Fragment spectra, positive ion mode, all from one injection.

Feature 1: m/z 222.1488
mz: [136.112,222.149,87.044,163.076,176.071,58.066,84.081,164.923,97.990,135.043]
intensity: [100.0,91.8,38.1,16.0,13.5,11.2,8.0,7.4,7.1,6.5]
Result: Ion formula C13H20NO2+; adduct and structure open. Confidence 0.99. tR 124 s.
Peaks: 222.149 precursor | 163.076 C10H11O2+ (loss of C3H9N) | 136.112 C9H14N+ (loss of C4H6O2) | 135.043 C8H7O2+ (loss of C5H13N) | 87.044 C4H7O2+ | 84.081 C5H10N+ | 58.066 C3H8N+

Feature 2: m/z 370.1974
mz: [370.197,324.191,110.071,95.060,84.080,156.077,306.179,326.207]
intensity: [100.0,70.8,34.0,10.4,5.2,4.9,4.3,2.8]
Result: Level 3: related to the [M+H]+ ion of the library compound, O=C(O)C(Cc1cnc[nH]1)NC1CCCC1, with +C6H10O4 (+146.0579 Da). That gives C17H27N3O6 ([M+H]+). The link is tentative. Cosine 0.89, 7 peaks. tR 125 s.
Peaks: 370.197 precursor | 326.207 C16H28N3O4+ (loss of CO2) | 324.191 C16H26N3O4+ (loss of CH2O2) | 156.077 C6H10N3O2+ | 110.071 C5H8N3+ | 95.060 C5H7N2+

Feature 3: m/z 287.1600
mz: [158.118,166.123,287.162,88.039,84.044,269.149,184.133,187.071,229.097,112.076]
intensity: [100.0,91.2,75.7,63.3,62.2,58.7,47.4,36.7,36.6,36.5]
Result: Ion formula C13H23N2O5+; adduct and structure open. Likely class: Carboxylic acids and derivatives. Confidence 0.96. tR 125 s.
Peaks: 287.162 precursor | 269.149 C13H21N2O4+ (loss of H2O) | 187.071 C7H11N2O4+ | 184.133 C10H18NO2+ | 166.123 C10H16NO+ | 158.118 C8H16NO2+ | 112.076 C6H10NO+ | 88.039 C3H6NO2+ | 84.044 C4H6NO+

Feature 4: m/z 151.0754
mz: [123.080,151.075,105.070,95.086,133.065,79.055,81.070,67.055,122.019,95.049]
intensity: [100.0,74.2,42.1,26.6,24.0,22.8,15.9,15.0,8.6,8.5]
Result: Ion formula C9H11O2+; adduct and structure open. Confidence 1.00. tR 127 s.
Candidates for C9H12O3 [M+H-H2O]+, with the chance of each: 4-(cyclopenten-1-yl)-4-oxobutanoic acid, O=C(O)CCC(=O)C1=CCCC1, p=0.12 | 3-(4-oxocyclohex-2-en-1-yl)propanoic acid, O=C(O)CCC1C=CC(=O)CC1, p=0.08 | not listed, p=0.80
Peaks: 151.075 precursor | 133.065 C9H9O+ (loss of H2O) | 123.080 C8H11O+ (loss of CO) | 105.070 C8H9+ (loss of CH2O2) | 95.086 C7H11+ (loss of C2O2) | 95.049 C6H7O+ (loss of C3H4O) | 81.070 C6H9+ (loss of C3H2O2) | 79.055 C6H7+ (loss of C3H4O2) | 67.055 C5H7+ (loss of C4H4O2)

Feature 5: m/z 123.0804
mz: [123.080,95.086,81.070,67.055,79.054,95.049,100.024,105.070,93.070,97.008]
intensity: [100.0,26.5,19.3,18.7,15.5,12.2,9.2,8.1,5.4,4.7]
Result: Ion formula C8H11O+; adduct and structure open. Confidence 1.00. tR 127 s.
Peaks: 123.080 precursor | 105.070 C8H9+ (loss of H2O) | 95.086 C7H11+ (loss of CO) | 95.049 C6H7O+ (loss of C2H4) | 93.070 C7H9+ (loss of CH2O) | 81.070 C6H9+ (loss of C2H2O) | 79.054 C6H7+ (loss of C2H4O) | 67.055 C5H7+ (loss of C3H4O)

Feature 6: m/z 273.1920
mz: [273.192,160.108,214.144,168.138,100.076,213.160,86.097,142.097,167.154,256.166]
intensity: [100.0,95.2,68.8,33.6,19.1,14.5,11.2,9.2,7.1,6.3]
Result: Ion C12H25N4O3+, likely [M+H]+ of C12H24N4O3; structure open. Likely class: Carboxylic acids and derivatives. Confidence 0.98. tR 128 s.
Candidates for C12H24N4O3 [M+H]+, with the chance of each: CCC(C)C(NC(=O)CCCCNC(=N)N)C(=O)O (in silico), p=0.18 | CC(C)CC(NC(=O)CCCCNC(=N)N)C(=O)O (in silico), p=0.04 | not listed, p=0.78
Peaks: 273.192 precursor | 256.166 C12H22N3O3+ (loss of NH3) | 214.144 C11H20NO3+ (loss of CH5N3) | 213.160 C11H21N2O2+ (loss of CH4N2O) | 168.138 C10H18NO+ | 167.154 C10H19N2+ | 160.108 C6H14N3O2+ | 142.097 C6H12N3O+ | 100.076 C5H10NO+ | 86.097 C5H12N+

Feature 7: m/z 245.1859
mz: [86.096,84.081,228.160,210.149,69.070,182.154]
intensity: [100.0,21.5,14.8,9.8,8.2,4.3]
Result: Ion C12H25N2O3+, likely [M+H]+ of C12H24N2O3; structure open. Likely class: Carboxylic acids and derivatives. Confidence 0.96. tR 128 s.
Peaks: 228.160 C12H22NO3+ (loss of NH3) | 210.149 C12H20NO2+ (loss of H2O + NH3) | 182.154 C11H20NO+ (loss of CH5NO2) | 86.096 C5H12N+ | 84.081 C5H10N+ | 69.070 C5H9+

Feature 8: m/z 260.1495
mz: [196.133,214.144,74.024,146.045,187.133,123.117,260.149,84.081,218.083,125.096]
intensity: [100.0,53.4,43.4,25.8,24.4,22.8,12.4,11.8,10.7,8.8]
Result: Ion C12H22NO5+, likely [M+H]+ of C12H21NO5; structure open. Confidence 0.97. tR 130 s.
Peaks: 260.149 precursor | 214.144 C11H20NO3+ (loss of CH2O2) | 196.133 C11H18NO2+ (loss of CH2O2 + H2O) | 187.133 C10H19O3+ (loss of C2H3NO2) | 146.045 C5H8NO4+ | 125.096 C8H13O+ | 123.117 C9H15+ | 84.081 C5H10N+ | 74.024 C2H4NO2+

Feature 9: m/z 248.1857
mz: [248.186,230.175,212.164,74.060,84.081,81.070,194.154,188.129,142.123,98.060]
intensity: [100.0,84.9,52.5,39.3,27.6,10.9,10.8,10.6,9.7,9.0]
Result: Ion C12H26NO4+, likely [M+H]+ of C12H25NO4; structure open. Confidence 0.83. tR 130 s.
Peaks: 248.186 precursor | 230.175 C12H24NO3+ (loss of H2O) | 212.164 C12H22NO2+ (loss of 2 H2O) | 194.154 C12H20NO+ (loss of 3 H2O) | 142.123 C8H16NO+ | 98.060 C5H8NO+ | 84.081 C5H10N+ | 81.070 C6H9+ | 74.060 C3H8NO+

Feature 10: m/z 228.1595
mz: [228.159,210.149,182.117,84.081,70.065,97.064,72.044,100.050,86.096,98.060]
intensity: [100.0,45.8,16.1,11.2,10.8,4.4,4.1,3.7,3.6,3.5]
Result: Ion formula C12H22NO3+; adduct and structure open. Confidence 0.99. tR 131 s.
Peaks: 228.159 precursor | 210.149 C12H20NO2+ (loss of H2O) | 182.117 C10H16NO2+ (loss of C2H6O) | 98.060 C5H8NO+ | 97.064 C6H9O+ | 86.096 C5H12N+ | 84.081 C5H10N+ | 72.044 C3H6NO+ | 70.065 C4H8N+

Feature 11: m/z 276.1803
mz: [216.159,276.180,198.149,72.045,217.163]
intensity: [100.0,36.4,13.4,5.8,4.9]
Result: Ion C13H26NO5+, likely [M+H]+ of C13H25NO5; structure open. Confidence 0.96. tR 134 s.
Peaks: 276.180 precursor | 216.159 C11H22NO3+ (loss of C2H4O2) | 198.149 C11H20NO2+ (loss of C2H6O3) | 72.045 C3H6NO+

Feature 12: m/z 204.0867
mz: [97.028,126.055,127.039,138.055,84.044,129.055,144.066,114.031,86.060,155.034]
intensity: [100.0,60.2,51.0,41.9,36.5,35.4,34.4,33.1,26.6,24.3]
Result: Ion formula C8H14NO5+; adduct and structure open. Confidence 0.98. tR 134 s.
Candidates for C8H13NO5 [M+H]+, with the chance of each: CC1=NC2C(O1)OC(CO)C(O)C2O, p=0.07 | CC(=O)NC1C2OCC(O2)C(O)C1O, p=0.03 | not listed, p=0.90
Peaks: 155.034 C7H7O4+ (loss of CH7NO) | 144.066 C6H10NO3+ (loss of C2H4O2) | 138.055 C7H8NO2+ (loss of CH6O3) | 129.055 C6H9O3+ (loss of C2H5NO2) | 127.039 C6H7O3+ (loss of C2H7NO2) | 126.055 C6H8NO2+ (loss of C2H6O3) | 97.028 C5H5O2+ | 86.060 C4H8NO+ | 84.044 C4H6NO+

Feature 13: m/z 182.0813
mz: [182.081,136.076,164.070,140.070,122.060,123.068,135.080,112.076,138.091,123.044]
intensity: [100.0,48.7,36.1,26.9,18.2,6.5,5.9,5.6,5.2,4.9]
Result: Ion formula C9H12NO3+; adduct and structure open. Confidence 1.00. tR 134 s.
Peaks: 182.081 precursor | 164.070 C9H10NO2+ (loss of H2O) | 140.070 C7H10NO2+ (loss of C2H2O) | 138.091 C8H12NO+ (loss of CO2) | 136.076 C8H10NO+ (loss of CH2O2) | 123.068 C7H9NO+• | 123.044 C7H7O2+ (loss of C2H5NO) | 122.060 C7H8NO+ (loss of C2H4O2) | 112.076 C6H10NO+ (loss of C3H2O2)

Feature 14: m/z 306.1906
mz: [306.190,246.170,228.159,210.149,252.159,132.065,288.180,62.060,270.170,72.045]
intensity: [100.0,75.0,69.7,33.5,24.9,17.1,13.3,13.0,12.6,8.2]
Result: Ion C14H28NO6+, likely [M+H]+ of C14H27NO6; structure open. Confidence 0.99. tR 134 s.
Peaks: 306.190 precursor | 288.180 C14H26NO5+ (loss of H2O) | 270.170 C14H24NO4+ (loss of 2 H2O) | 252.159 C14H22NO3+ (loss of 3 H2O) | 246.170 C12H24NO4+ (loss of C2H4O2) | 228.159 C12H22NO3+ (loss of C2H6O3) | 210.149 C12H20NO2+ (loss of C2H8O4) | 132.065 C5H10NO3+ | 72.045 C3H6NO+ | 62.060 C2H8NO+

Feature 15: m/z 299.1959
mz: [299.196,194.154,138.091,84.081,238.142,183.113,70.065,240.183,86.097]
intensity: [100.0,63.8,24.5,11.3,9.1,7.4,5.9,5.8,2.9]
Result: Ion formula probably C15H27N2O4+. Confidence 0.89. tR 135 s.
Peaks: 299.196 precursor | 194.154 C12H20NO+ | 183.113 C9H15N2O2+ | 138.091 C8H12NO+ | 86.097 C5H12N+ | 84.081 C5H10N+ | 70.065 C4H8N+

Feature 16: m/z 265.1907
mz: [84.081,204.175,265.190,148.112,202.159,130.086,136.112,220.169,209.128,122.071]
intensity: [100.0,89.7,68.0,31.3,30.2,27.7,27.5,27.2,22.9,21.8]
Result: Ion formula probably C15H25N2O2+. Likely class: Carboxylic acids and derivatives. Confidence 0.79. tR 137 s.
Peaks: 265.190 precursor | 220.169 C14H22NO+ (loss of CH3NO) | 209.128 C11H17N2O2+ (loss of C4H8) | 204.175 C14H22N+ (loss of CH3NO2) | 202.159 C14H20N+ (loss of CH5NO2) | 148.112 C10H14N+ | 136.112 C9H14N+ | 130.086 C6H12NO2+ | 84.081 C5H10N+

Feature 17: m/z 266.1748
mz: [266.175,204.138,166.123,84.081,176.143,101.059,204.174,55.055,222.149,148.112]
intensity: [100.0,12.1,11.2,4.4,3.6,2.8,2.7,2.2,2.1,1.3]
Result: Ion formula C15H24NO3+; adduct and structure open. Confidence 0.99. tR 139 s.
Peaks: 266.175 precursor | 222.149 C13H20NO2+ (loss of C2H4O) | 204.174 C14H22N+ (loss of CH2O3) | 204.138 C13H18NO+ (loss of C2H6O2) | 176.143 C12H18N+ (loss of C3H6O3) | 166.123 C10H16NO+ | 148.112 C10H14N+ | 101.059 C5H9O2+ | 84.081 C5H10N+ | 55.055 C4H7+

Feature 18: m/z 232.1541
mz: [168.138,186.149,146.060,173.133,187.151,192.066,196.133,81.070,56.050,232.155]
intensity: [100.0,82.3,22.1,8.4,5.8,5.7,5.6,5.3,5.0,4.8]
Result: Ion formula C11H22NO4+; adduct and structure open. Likely class: Carboxylic acids and derivatives. Confidence 1.00. tR 140 s.
Peaks: 232.155 precursor | 196.133 C11H18NO2+ (loss of 2 H2O) | 186.149 C10H20NO2+ (loss of CH2O2) | 168.138 C10H18NO+ (loss of CH2O2 + H2O) | 81.070 C6H9+ | 56.050 C3H6N+

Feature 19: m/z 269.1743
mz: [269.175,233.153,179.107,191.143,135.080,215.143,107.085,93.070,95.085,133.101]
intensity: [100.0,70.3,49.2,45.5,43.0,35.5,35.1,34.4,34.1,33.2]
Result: Ion C15H25O4+, likely [M+H]+ of C15H24O4; structure open. Confidence 0.89. tR 140 s.
Candidates for C15H24O4 [M+H]+, with the chance of each: Deoxydihydro-artemisinin, CC1CCC2C(C)C(O)OC3OC4(C)CCC1C32O4, p=0.08 | CC1CCC2C(C)COC3OC4(C)CCC1C32OO4, p=0.03 | not listed, p=0.89
Peaks: 269.175 precursor | 233.153 C15H21O2+ (loss of 2 H2O) | 215.143 C15H19O+ (loss of 3 H2O) | 191.143 C13H19O+ (loss of C2H6O3) | 179.107 C11H15O2+ (loss of C4H10O2) | 135.080 C9H11O+ | 133.101 C10H13+ | 107.085 C8H11+ | 95.085 C7H11+ | 93.070 C7H9+

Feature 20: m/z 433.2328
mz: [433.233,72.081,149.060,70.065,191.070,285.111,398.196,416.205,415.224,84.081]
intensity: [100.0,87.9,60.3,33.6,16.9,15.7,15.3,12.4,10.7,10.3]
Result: Ion formula C23H33N2O6+; adduct and structure open. Confidence 0.99. tR 142 s.
Peaks: 433.233 precursor | 416.205 C23H30NO6+ (loss of NH3) | 415.224 C23H31N2O5+ (loss of H2O) | 398.196 C23H28NO5+ (loss of H2O + NH3) | 285.111 C17H17O4+ | 191.070 C11H11O3+ | 149.060 C9H9O2+ | 84.081 C5H10N+ | 72.081 C4H10N+ | 70.065 C4H8N+

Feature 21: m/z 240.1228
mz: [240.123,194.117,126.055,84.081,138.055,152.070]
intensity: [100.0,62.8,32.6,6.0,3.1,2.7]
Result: Ion C12H18NO4+, likely [M+H]+ of C12H17NO4; structure open. Likely class: Carboxylic acids and derivatives. Confidence 0.98. tR 143 s.
Peaks: 240.123 precursor | 194.117 C11H16NO2+ (loss of CH2O2) | 152.070 C8H10NO2+ (loss of C4H8O2) | 138.055 C7H8NO2+ | 126.055 C6H8NO2+ | 84.081 C5H10N+

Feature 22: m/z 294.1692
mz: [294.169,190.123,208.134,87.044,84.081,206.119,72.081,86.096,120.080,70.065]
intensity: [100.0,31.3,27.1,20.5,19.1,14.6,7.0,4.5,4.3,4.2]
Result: Ion formula C16H24NO4+; adduct and structure open. Confidence 0.98. tR 143 s.
Peaks: 294.169 precursor | 208.134 C12H18NO2+ (loss of C4H6O2) | 190.123 C12H16NO+ | 120.080 C8H10N+ | 87.044 C4H7O2+ | 86.096 C5H12N+ | 84.081 C5H10N+ | 72.081 C4H10N+ | 70.065 C4H8N+

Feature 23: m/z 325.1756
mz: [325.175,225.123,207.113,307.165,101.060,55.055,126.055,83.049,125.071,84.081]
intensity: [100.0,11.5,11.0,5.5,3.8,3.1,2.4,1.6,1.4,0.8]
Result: Ion formula probably C16H25N2O5+. Confidence 0.80. tR 144 s.
Peaks: 325.175 precursor | 307.165 C16H23N2O4+ (loss of H2O) | 225.123 C11H17N2O3+ | 207.113 C11H15N2O2+ | 126.055 C6H8NO2+ | 125.071 C6H9N2O+ | 101.060 C5H9O2+ | 84.081 C5H10N+ | 83.049 C5H7O+ | 55.055 C4H7+

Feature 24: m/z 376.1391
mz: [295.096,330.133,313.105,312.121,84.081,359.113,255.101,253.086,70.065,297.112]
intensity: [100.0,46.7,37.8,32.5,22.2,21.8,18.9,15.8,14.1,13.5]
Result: Ion formula C19H22NO7+; adduct and structure open. Confidence 0.98. tR 145 s.
Peaks: 359.113 C19H19O7+ (loss of NH3) | 330.133 C18H20NO5+ (loss of CH2O2) | 312.121 C15H20O7+• | 297.112 C18H17O4+ (loss of CH5NO3) | 295.096 C18H15O4+ (loss of CH7NO3) | 255.101 C16H15O3+ | 253.086 C16H13O3+ | 84.081 C5H10N+ | 70.065 C4H8N+

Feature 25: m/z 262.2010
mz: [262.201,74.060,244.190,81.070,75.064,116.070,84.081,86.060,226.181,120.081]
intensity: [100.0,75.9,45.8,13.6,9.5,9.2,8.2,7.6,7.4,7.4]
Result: Ion C13H28NO4+, likely [M+H]+ of C13H27NO4; structure open. Confidence 0.84. tR 146 s.
Peaks: 262.201 precursor | 244.190 C13H26NO3+ (loss of H2O) | 226.181 C13H24NO2+ (loss of 2 H2O) | 120.081 C8H10N+ | 116.070 C5H10NO2+ | 86.060 C4H8NO+ | 84.081 C5H10N+ | 81.070 C6H9+ | 74.060 C3H8NO+

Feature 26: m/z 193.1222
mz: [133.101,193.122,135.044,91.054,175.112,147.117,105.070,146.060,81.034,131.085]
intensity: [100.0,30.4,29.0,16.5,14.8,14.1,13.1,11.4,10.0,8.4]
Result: Ion formula C12H17O2+; adduct and structure open. Confidence 1.00. tR 147 s.
Candidates for C12H16O2 [M+H]+, with the chance of each: CC(=O)OC1CC2CC1C1CC=CC21, p=0.21 | C=C(C)C1C=CC2(C)OC(=O)CC2C1, p=0.06 | not listed, p=0.73
Peaks: 193.122 precursor | 175.112 C12H15O+ (loss of H2O) | 147.117 C11H15+ (loss of CH2O2) | 135.044 C8H7O2+ (loss of C4H10) | 133.101 C10H13+ (loss of C2H4O2) | 131.085 C10H11+ (loss of C2H6O2) | 105.070 C8H9+ (loss of C4H8O2) | 91.054 C7H7+ | 81.034 C5H5O+

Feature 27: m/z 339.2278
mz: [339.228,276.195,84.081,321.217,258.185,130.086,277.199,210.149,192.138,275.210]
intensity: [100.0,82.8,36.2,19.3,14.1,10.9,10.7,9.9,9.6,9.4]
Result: Ion formula probably C18H31N2O4+. Confidence 0.64. tR 148 s.
Candidates for C18H30N2O4 [M+H]+, with the chance of each: NC(CCCCn1cccc1CCCCCCCC(=O)O)C(=O)O (in silico), p=0.16 | not listed, p=0.84
Peaks: 339.228 precursor | 321.217 C18H29N2O3+ (loss of H2O) | 276.195 C17H26NO2+ (loss of CH5NO2) | 258.185 C17H24NO+ (loss of CH7NO3) | 210.149 C12H20NO2+ | 192.138 C12H18NO+ | 130.086 C6H12NO2+ | 84.081 C5H10N+

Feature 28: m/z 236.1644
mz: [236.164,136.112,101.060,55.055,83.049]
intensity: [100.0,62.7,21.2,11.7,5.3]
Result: Ion formula C14H22NO2+; adduct and structure open. Confidence 1.00. tR 149 s.
Peaks: 236.164 precursor | 136.112 C9H14N+ | 101.060 C5H9O2+ | 83.049 C5H7O+ | 55.055 C4H7+

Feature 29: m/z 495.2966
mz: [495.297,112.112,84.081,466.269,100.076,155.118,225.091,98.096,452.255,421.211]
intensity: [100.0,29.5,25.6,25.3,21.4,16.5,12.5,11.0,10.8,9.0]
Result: Ion C28H39N4O4+, likely [M+H]+ of C28H38N4O4; structure open. Likely class: Macrolactams. Confidence 0.95. tR 150 s.
Candidates for C28H38N4O4 [M+H]+, with the chance of each: O=C1CC2NCCCNCCCCN(CCCN1)C(=O)CCc1ccc(O)c(c1)Oc1ccc2cc1 (in silico), p=0.17 | O=C1CC2NCCCNCCCCN(CCCN1)C(=O)C(Cc1ccc(O)cc1)c1cc2ccc1O (in silico), p=0.03 | not listed, p=0.80
Peaks: 495.297 precursor | 466.269 C27H36N3O4+ (loss of CH3N) | 452.255 C26H34N3O4+ (loss of C2H5N) | 421.211 C25H29N2O4+ (loss of C3H10N2) | 225.091 C15H13O2+ | 155.118 C8H15N2O+ | 112.112 C7H14N+ | 100.076 C5H10NO+ | 98.096 C6H12N+ | 84.081 C5H10N+

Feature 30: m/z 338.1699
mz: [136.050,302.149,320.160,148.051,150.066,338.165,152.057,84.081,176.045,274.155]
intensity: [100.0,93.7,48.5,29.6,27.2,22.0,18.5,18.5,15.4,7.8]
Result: Ion formula C16H24N3O5+; adduct and structure open. Confidence 0.98. tR 155 s.
Peaks: 320.160 C16H22N3O4+ (loss of H2O) | 302.149 C16H20N3O3+ (loss of 2 H2O) | 274.155 C15H20N3O2+ (loss of CH2O2 + H2O) | 176.045 C8H6N3O2+ | 150.066 C7H8N3O+ | 148.051 C7H6N3O+ | 136.050 C6H6N3O+ | 84.081 C5H10N+

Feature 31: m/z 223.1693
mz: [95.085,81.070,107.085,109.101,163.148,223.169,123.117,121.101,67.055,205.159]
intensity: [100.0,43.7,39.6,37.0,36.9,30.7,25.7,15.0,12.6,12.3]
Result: Ion formula C14H23O2+; adduct and structure open. Confidence 1.00. tR 156 s.
Peaks: 223.169 precursor | 205.159 C14H21O+ (loss of H2O) | 163.148 C12H19+ (loss of C2H4O2) | 123.117 C9H15+ | 121.101 C9H13+ | 109.101 C8H13+ | 107.085 C8H11+ | 95.085 C7H11+ | 81.070 C6H9+ | 67.055 C5H7+

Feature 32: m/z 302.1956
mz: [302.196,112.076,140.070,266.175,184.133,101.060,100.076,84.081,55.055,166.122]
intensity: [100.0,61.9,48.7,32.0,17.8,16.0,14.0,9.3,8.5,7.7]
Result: Ion C15H28NO5+, likely [M+H]+ of C15H27NO5; structure open. Confidence 0.92. tR 157 s.
Peaks: 302.196 precursor | 266.175 C15H24NO3+ (loss of 2 H2O) | 184.133 C10H18NO2+ | 166.122 C10H16NO+ | 140.070 C7H10NO2+ | 112.076 C6H10NO+ | 101.060 C5H9O2+ | 100.076 C5H10NO+ | 84.081 C5H10N+ | 55.055 C4H7+

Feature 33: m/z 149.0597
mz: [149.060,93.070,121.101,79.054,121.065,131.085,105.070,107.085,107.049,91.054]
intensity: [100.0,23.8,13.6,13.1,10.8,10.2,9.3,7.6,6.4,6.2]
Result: Ion formula C9H9O2+; adduct and structure open. Confidence 1.00. tR 159 s.
Peaks: 149.060 precursor | 121.065 C8H9O+ (loss of CO) | 107.049 C7H7O+ (loss of C2H2O) | 105.070 C8H9+ (loss of CO2) | 93.070 C7H9+ (loss of C2O2) | 91.054 C7H7+ (loss of C2H2O2) | 79.054 C6H7+ (loss of C3H2O2)

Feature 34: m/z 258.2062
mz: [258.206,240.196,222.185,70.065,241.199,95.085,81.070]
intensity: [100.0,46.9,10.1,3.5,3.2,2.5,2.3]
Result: Ion formula C14H28NO3+; adduct and structure open. Confidence 1.00. tR 159 s.
Peaks: 258.206 precursor | 240.196 C14H26NO2+ (loss of H2O) | 222.185 C14H24NO+ (loss of 2 H2O) | 95.085 C7H11+ | 81.070 C6H9+ | 70.065 C4H8N+

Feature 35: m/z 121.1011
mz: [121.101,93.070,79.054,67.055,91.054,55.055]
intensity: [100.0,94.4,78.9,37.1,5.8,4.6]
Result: Ion formula C9H13+; adduct and structure open. Confidence 1.00. tR 160 s.
Peaks: 121.101 precursor | 93.070 C7H9+ (loss of C2H4) | 91.054 C7H7+ (loss of C2H6) | 79.054 C6H7+ (loss of C3H6) | 67.055 C5H7+ (loss of C4H6) | 55.055 C4H7+ (loss of C5H6)

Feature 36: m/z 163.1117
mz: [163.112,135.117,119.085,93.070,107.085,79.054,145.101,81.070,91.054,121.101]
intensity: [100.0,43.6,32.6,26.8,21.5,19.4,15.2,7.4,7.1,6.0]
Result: Ion formula C11H15O+; adduct and structure open. Confidence 1.00. tR 160 s.
Peaks: 163.112 precursor | 145.101 C11H13+ (loss of H2O) | 135.117 C10H15+ (loss of CO) | 121.101 C9H13+ (loss of C2H2O) | 119.085 C9H11+ (loss of C2H4O) | 107.085 C8H11+ (loss of C3H4O) | 93.070 C7H9+ (loss of C4H6O) | 91.054 C7H7+ (loss of C4H8O) | 81.070 C6H9+ (loss of C5H6O) | 79.054 C6H7+ (loss of C5H8O)

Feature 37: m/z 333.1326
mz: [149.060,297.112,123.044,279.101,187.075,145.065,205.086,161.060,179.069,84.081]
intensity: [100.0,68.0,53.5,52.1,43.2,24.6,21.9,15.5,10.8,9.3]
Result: Ion formula C18H21O6+; adduct and structure open. Confidence 1.00. tR 160 s.
Peaks: 297.112 C18H17O4+ (loss of 2 H2O) | 279.101 C18H15O3+ (loss of 3 H2O) | 205.086 C12H13O3+ | 187.075 C12H11O2+ | 179.069 C10H11O3+ | 161.060 C10H9O2+ | 149.060 C9H9O2+ | 145.065 C10H9O+ | 123.044 C7H7O2+

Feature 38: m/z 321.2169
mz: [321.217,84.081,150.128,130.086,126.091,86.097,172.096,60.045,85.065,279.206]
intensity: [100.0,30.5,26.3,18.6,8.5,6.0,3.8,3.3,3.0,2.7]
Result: Ion formula probably C18H29N2O3+. This ion alone may not settle the call. Confidence 0.87. tR 161 s.
Peaks: 321.217 precursor | 279.206 C16H27N2O2+ (loss of C2H2O) | 172.096 C8H14NO3+ | 150.128 C10H16N+ | 130.086 C6H12NO2+ | 126.091 C7H12NO+ | 86.097 C5H12N+ | 85.065 C5H9O+ | 84.081 C5H10N+ | 60.045 C2H6NO+

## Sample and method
Organism or sample type: Mus musculus
Acquired on: Q Exactive
Preparation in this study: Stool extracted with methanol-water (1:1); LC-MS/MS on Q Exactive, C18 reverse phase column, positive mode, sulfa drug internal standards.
Latitude and longitude as deposited: 42.06 N, 87.67 W
Sleep: sleep deprivation
Material: stool
Strain: C57BL/6N
Treatment: MV
Method: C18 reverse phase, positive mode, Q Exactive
Extract: methanol-water (1:1)
Time: post stress
Dataset: ONR Primary - Stool
